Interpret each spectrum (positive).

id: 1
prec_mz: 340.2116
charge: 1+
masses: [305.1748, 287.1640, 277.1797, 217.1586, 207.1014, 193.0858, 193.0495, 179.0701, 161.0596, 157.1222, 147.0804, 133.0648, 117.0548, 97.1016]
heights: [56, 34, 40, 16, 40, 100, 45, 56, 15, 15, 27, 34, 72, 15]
ann: ["C18H25O4+ loss of H2O + NH3", "C18H23O3+ loss of 2 H2O + NH3", "C17H25O3+ loss of CH5NO2", "C15H21O+ loss of C3H9NO4", "C12H15O3+ loss of C6H15NO2", "C11H13O3+ loss of C7H17NO2", null, "C10H11O3+ loss of C8H19NO2", "C10H9O2+ loss of C8H21NO3", "C9H17O2+ loss of C9H13NO3", "C10H11O+ loss of C8H19NO4", "C9H9O+", "C5H9O3+", "C7H13+"]
Composition C18H30NO5+; not identified further. (p = 1.00). Observed at 9.8 min.

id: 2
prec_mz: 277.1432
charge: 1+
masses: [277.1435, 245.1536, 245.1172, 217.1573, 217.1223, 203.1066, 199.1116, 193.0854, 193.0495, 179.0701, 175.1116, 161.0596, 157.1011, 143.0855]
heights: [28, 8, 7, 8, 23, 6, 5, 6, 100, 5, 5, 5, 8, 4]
ann: ["C16H21O4+ precursor", null, "C15H17O3+ loss of CH4O", null, "C14H17O2+ loss of C2H4O2", "C13H15O2+ loss of C3H6O2", "C14H15O+ loss of C2H6O3", "C11H13O3+ loss of C5H8O", "C10H9O4+ loss of C6H12", "C10H11O3+ loss of C6H10O", "C12H15O+ loss of C4H6O3", "C10H9O2+ loss of C6H12O2", "C12H13+ loss of C4H8O4", "C11H11+ loss of C5H10O4"]
Composition C16H21O4+; not identified further. (p = 0.99). Observed at 9.9 min.

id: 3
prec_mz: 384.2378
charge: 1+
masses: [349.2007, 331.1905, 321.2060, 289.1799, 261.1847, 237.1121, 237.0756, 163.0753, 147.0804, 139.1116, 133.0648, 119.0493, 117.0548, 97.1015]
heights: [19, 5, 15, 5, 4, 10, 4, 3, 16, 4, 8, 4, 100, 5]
ann: ["C20H29O5+ loss of H2O + NH3", "C20H27O4+ loss of 2 H2O + NH3", "C19H29O4+ loss of CH5NO2", "C18H25O3+ loss of C2H9NO3", null, "C13H17O4+ loss of C7H17NO2", null, null, "C10H11O+", null, "C9H9O+", null, "C5H9O3+", "C7H13+"]
C20H34NO6+; most likely C20H30O6 as [M+NH4]+. No structure assigned. (p = 0.99). Observed at 9.9 min.

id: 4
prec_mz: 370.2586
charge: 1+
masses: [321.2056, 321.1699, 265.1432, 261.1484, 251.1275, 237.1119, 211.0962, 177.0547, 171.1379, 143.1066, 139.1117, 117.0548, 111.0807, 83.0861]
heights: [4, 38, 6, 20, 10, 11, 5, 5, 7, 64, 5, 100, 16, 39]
ann: ["C19H29O4+ loss of CH7NO", null, null, null, null, null, "C11H15O4+ loss of C9H21NO", "C10H9O3+ loss of C10H27NO2", "C10H19O2+ loss of C10H17NO3", "C8H15O2+", "C9H15O+", "C5H9O3+", "C7H11O+", "C6H11+"]
C20H36NO5+; most likely C20H32O5 as [M+NH4]+. No structure assigned. (p = 0.94). Observed at 9.9 min.

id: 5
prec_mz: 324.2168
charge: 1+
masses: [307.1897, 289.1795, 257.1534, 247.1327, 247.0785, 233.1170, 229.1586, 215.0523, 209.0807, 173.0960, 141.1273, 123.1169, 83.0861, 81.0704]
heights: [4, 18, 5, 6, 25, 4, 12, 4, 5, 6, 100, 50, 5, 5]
ann: ["C18H27O4+ loss of NH3", "C18H25O3+ loss of H2O + NH3", "C17H21O2+ loss of CH9NO2", "C15H19O3+ loss of C3H11NO", null, null, "C16H21O+ loss of C2H9NO3", null, "C11H13O4+ loss of C7H17N", "C12H13O+ loss of C6H17NO3", "C9H17O+ loss of C9H13NO3", "C9H15+", "C6H11+", "C6H9+"]
C18H30NO4+; most likely C18H26O4 as [M+NH4]+. No structure assigned. (p = 0.98). Observed at 9.9 min.

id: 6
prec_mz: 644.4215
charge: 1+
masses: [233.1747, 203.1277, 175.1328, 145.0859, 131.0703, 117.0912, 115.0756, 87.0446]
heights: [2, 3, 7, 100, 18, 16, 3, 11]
ann: [null, null, "C9H19O3+", "C7H13O3+", "C6H11O3+", "C6H13O2+", null, "C4H7O2+"]
C30H62NO13+; most likely C30H58O13 as [M+NH4]+. No structure assigned. (p = 0.95). Observed at 9.9 min.

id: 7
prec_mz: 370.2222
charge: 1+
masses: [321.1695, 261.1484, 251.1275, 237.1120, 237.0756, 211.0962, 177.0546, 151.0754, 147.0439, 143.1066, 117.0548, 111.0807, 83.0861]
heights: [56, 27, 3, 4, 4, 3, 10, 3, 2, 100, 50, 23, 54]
ann: ["C18H25O5+ loss of CH7NO", "C16H21O3+ loss of C3H11NO3", null, null, null, null, "C10H9O3+ loss of C9H23NO3", null, null, "C8H15O2+", "C5H9O3+", "C7H11O+", "C6H11+"]
C19H32NO6+; most likely C19H28O6 as [M+NH4]+. No structure assigned. (p = 0.99). Observed at 9.9 min.

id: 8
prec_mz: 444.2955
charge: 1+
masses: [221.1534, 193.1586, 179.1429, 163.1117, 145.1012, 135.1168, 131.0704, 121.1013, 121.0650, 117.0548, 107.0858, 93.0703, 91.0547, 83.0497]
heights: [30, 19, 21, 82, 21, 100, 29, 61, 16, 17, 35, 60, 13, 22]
ann: ["C14H21O2+", "C13H21O+", "C12H19O+", "C11H15O+", "C11H13+", "C10H15+", "C6H11O3+", "C9H13+", "C8H9O+", "C5H9O3+", "C8H11+", "C7H9+", "C7H7+", "C5H7O+"]
C23H42NO7+; most likely C23H38O7 as [M+NH4]+. No structure assigned. (p = 0.97). Observed at 9.9 min.

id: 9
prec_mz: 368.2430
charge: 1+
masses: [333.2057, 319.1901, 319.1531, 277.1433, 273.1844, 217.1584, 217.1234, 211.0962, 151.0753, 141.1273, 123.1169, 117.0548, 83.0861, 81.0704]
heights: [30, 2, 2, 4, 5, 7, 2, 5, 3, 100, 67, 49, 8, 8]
ann: ["C20H29O4+ loss of H2O + NH3", null, null, null, "C18H25O2+ loss of C2H9NO3", "C15H21O+ loss of C5H13NO4", null, "C11H15O4+ loss of C9H19NO", null, "C9H17O+", "C9H15+", "C5H9O3+", "C6H11+", "C6H9+"]
Composition C20H34NO5+; not identified further. (p = 1.00). Observed at 9.9 min.

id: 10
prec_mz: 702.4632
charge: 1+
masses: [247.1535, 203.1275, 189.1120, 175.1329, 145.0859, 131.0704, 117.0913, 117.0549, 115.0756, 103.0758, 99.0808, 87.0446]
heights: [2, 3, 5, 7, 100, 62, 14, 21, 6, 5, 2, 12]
ann: [null, null, "C9H17O4+", "C9H19O3+", "C7H13O3+", "C6H11O3+", "C6H13O2+", "C5H9O3+", "C6H11O2+", "C5H11O2+", null, "C4H7O2+"]
C33H68NO14+; most likely C33H64O14 as [M+NH4]+. No structure assigned. (p = 0.92). Observed at 9.9 min.

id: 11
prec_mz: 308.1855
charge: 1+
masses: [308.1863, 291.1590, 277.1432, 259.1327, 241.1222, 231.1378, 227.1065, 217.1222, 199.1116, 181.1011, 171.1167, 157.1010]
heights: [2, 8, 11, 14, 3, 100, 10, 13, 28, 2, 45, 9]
ann: ["C17H26NO4+ precursor", "C17H23O4+ loss of NH3", "C16H21O4+ loss of CH5N", "C16H19O3+ loss of CH7NO", null, "C15H19O2+ loss of C2H7NO2", "C15H15O2+ loss of C2H11NO2", "C14H17O2+ loss of C3H9NO2", "C14H15O+ loss of C3H11NO3", null, "C13H15+ loss of C4H11NO4", "C12H13+ loss of C5H13NO4"]
Composition C17H26NO4+; not identified further. (p = 1.00). Observed at 9.9 min.

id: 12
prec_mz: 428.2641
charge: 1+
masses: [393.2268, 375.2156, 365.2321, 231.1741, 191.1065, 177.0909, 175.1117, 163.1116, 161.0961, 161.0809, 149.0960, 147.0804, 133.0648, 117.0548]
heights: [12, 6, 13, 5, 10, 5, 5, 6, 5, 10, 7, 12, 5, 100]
ann: ["C22H33O6+ loss of H2O + NH3", "C22H31O5+ loss of 2 H2O + NH3", "C21H33O5+ loss of CH5NO2", "C16H23O+ loss of C6H15NO6", "C12H15O2+", "C11H13O2+", "C12H15O+", "C11H15O+", "C11H13O+", "C7H13O4+", "C10H13O+", "C10H11O+", "C9H9O+", "C5H9O3+"]
Composition C22H38NO7+; not identified further. (p = 0.98). Observed at 9.9 min.

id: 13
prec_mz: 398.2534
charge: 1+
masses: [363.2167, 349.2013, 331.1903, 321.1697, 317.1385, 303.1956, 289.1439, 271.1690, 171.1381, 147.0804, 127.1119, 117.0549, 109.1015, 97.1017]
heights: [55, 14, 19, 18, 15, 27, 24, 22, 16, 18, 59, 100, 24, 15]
ann: ["C21H31O5+ loss of H2O + NH3", "C20H29O5+ loss of CH7NO", "C20H27O4+ loss of CH9NO2", "C18H25O5+ loss of C3H11NO", null, "C19H27O3+ loss of C2H9NO3", null, "C18H23O2+ loss of C3H13NO4", "C10H19O2+", "C10H11O+", "C8H15O+", "C5H9O3+", "C8H13+", "C7H13+"]
Best ion formula, uncertain: C21H36NO6+. (p = 0.83). Observed at 9.9 min.

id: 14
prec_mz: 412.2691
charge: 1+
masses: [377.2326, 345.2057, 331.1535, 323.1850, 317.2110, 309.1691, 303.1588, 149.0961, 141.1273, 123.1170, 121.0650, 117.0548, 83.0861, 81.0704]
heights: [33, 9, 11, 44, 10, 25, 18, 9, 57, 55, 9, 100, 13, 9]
ann: ["C22H33O5+ loss of H2O + NH3", "C21H29O4+ loss of CH9NO2", null, "C18H27O5+ loss of C4H11NO", "C20H29O3+ loss of C2H9NO3", "C17H25O5+ loss of C5H13NO", null, "C10H13O+", "C9H17O+", "C9H15+", "C8H9O+", "C5H9O3+", "C6H11+", "C6H9+"]
C22H38NO6+; most likely C22H34O6 as [M+NH4]+. No structure assigned. (p = 0.98). Observed at 10.0 min.

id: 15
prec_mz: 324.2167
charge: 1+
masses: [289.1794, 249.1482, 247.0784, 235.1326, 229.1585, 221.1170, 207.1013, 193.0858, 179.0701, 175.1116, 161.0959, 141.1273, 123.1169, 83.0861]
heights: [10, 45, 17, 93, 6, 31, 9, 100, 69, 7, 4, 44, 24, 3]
ann: ["C18H25O3+ loss of H2O + NH3", "C15H21O3+ loss of C3H9NO", null, "C14H19O3+ loss of C4H11NO", "C16H21O+ loss of C2H9NO3", "C13H17O3+ loss of C5H13NO", "C12H15O3+ loss of C6H15NO", "C11H13O3+ loss of C7H17NO", "C10H11O3+ loss of C8H19NO", "C12H15O+ loss of C6H15NO3", "C11H13O+ loss of C7H17NO3", "C9H17O+ loss of C9H13NO3", "C9H15+", null]
Composition C18H30NO4+; not identified further. Likely class: Benzene and substituted derivatives. (p = 1.00). Observed at 10.0 min.

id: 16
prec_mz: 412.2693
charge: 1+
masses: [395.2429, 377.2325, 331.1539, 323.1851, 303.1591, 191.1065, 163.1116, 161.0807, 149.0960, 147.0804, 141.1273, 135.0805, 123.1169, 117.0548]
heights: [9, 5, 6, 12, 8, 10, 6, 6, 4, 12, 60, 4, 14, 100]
ann: ["C22H35O6+ loss of NH3", "C22H33O5+ loss of H2O + NH3", null, "C18H27O5+ loss of C4H11NO", null, "C12H15O2+", "C11H15O+", "C7H13O4+", "C10H13O+", "C10H11O+", "C9H17O+", "C9H11O+", "C9H15+", "C5H9O3+"]
Composition C22H38NO6+; not identified further. (p = 1.00). Observed at 10.1 min.

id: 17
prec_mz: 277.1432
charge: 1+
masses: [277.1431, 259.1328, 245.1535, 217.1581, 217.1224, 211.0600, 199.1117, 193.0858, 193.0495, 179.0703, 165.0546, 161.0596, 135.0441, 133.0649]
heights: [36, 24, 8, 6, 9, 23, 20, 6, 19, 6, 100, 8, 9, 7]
ann: ["C16H21O4+ precursor", "C16H19O3+ loss of H2O", null, null, "C14H17O2+ loss of C2H4O2", null, "C14H15O+ loss of C2H6O3", "C11H13O3+ loss of C5H8O", "C10H9O4+ loss of C6H12", "C10H11O3+ loss of C6H10O", "C9H9O3+ loss of C7H12O", "C10H9O2+ loss of C6H12O2", "C8H7O2+ loss of C8H14O2", "C9H9O+ loss of C7H12O3"]
Composition C16H21O4+; not identified further. (p = 1.00). Observed at 10.1 min.

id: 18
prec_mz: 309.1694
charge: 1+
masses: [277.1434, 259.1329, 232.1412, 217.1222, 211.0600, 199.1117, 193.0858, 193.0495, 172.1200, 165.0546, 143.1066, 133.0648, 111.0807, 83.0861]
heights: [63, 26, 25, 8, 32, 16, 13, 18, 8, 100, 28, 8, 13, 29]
ann: ["C16H21O4+ loss of CH4O", "C16H19O3+ loss of CH6O2", null, "C14H17O2+ loss of C3H8O3", "C10H11O5+ loss of C7H14", "C14H15O+ loss of C3H10O4", "C11H13O3+ loss of C6H12O2", "C10H9O4+ loss of C7H16O", null, "C9H9O3+ loss of C8H16O2", "C8H15O2+ loss of C9H10O3", "C9H9O+ loss of C8H16O4", "C7H11O+ loss of C10H14O4", "C6H11+"]
C17H25O5+; most likely C17H24O5 as [M+H]+. No structure assigned. (p = 0.91). Observed at 10.1 min.

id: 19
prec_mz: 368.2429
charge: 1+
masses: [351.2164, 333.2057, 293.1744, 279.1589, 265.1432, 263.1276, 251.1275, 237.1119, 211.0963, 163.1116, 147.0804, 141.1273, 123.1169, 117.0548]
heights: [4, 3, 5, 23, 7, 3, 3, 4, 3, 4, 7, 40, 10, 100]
ann: ["C20H31O5+ loss of NH3", null, "C17H25O4+ loss of C3H9NO", "C16H23O4+ loss of C4H11NO", "C15H21O4+ loss of C5H13NO", null, null, "C13H17O4+ loss of C7H17NO", null, null, "C10H11O+", "C9H17O+", "C9H15+", "C5H9O3+"]
C20H34NO5+; most likely C20H30O5 as [M+NH4]+. No structure assigned. (p = 0.99). Observed at 10.1 min.

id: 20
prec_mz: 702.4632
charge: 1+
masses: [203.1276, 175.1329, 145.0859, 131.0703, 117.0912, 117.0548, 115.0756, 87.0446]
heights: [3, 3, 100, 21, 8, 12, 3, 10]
ann: [null, null, "C7H13O3+", "C6H11O3+", "C6H13O2+", "C5H9O3+", null, "C4H7O2+"]
C33H68NO14+; most likely C33H64O14 as [M+NH4]+. No structure assigned. (p = 0.92). Observed at 10.1 min.

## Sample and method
Source given for the study: environmental samples
MS platform: Q Exactive
Preparation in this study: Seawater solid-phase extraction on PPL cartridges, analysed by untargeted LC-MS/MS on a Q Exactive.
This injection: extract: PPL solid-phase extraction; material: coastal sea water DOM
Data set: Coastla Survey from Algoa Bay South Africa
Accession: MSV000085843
